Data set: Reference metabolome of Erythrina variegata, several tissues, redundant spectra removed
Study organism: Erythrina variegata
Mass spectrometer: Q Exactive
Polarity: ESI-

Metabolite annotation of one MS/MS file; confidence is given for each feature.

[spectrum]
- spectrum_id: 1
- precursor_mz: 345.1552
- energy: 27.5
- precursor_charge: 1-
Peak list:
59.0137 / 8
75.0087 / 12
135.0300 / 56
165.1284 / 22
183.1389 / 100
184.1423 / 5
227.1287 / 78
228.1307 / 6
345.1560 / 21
Ion formula C16H25O8-; adduct and structure open.
Fragment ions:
  59.0137 C2H3O2-
  75.0087 C2H3O3-
  135.0300 C4H7O5-
  165.1284 C11H17O-
  183.1389 C11H19O2-
  227.1287 C12H19O4-
  345.1560 C16H25O8- (precursor)

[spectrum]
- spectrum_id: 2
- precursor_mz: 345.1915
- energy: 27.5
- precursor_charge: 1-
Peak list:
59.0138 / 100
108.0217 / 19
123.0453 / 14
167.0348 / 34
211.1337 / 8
Ion formula C17H29O7-; adduct and structure open.
Fragment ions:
  59.0138 C2H3O2-
  108.0217 C6H4O2-•
  123.0453 C7H7O2-
  167.0348 C8H7O4-
  211.1337 C12H19O3-

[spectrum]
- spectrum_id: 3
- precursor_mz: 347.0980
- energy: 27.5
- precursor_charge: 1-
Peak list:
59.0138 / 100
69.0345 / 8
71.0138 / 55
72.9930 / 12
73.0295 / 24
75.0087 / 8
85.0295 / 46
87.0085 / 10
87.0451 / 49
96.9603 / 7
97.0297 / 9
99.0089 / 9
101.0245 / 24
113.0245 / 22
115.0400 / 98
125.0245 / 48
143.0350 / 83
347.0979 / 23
Ion formula C14H19O10-; adduct and structure open.
Fragment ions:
  59.0138 C2H3O2-
  69.0345 C4H5O-
  71.0138 C3H3O2-
  72.9930 C2HO3-
  73.0295 C3H5O2-
  75.0087 C2H3O3-
  85.0295 C4H5O2-
  87.0085 C3H3O3-
  87.0451 C4H7O2-
  97.0297 C5H5O2-
  99.0089 C4H3O3-
  101.0245 C4H5O3-
  113.0245 C5H5O3-
  115.0400 C5H7O3-
  125.0245 C6H5O3-
  143.0350 C6H7O4-
  347.0979 C14H19O10- (precursor)

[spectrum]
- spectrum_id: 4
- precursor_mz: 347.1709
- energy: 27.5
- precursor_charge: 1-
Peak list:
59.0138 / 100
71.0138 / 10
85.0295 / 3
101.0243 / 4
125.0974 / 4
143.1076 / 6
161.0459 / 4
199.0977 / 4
Ion formula C16H27O8-; adduct and structure open.
Fragment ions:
  59.0138 C2H3O2-
  71.0138 C3H3O2-
  101.0243 C4H5O3-
  125.0974 C8H13O-
  143.1076 C8H15O2-
  199.0977 C10H15O4-

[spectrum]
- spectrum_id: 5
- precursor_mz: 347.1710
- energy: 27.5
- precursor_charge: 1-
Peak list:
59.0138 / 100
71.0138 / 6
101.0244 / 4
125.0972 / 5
Ion formula C16H27O8-; adduct and structure open.
Fragment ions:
  59.0138 C2H3O2-
  71.0138 C3H3O2-
  125.0972 C8H13O-

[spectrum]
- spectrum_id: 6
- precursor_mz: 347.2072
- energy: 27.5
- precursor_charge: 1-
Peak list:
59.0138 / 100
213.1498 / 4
Likely formula C17H32O7 ([M-H]-, ion C17H31O7-).
Fragment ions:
  59.0138 C2H3O2-
  213.1498 C12H21O3-

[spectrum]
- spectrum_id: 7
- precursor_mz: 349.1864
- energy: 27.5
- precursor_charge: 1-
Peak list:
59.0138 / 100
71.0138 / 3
Ion formula C16H29O8-; adduct and structure open. Likely class: Fatty Acyls.
Fragment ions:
  59.0138 C2H3O2-

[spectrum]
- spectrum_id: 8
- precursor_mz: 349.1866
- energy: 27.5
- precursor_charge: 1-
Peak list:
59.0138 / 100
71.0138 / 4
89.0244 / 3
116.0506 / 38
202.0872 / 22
Ion formula C16H29O8-; adduct and structure open.
Fragment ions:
  59.0138 C2H3O2-
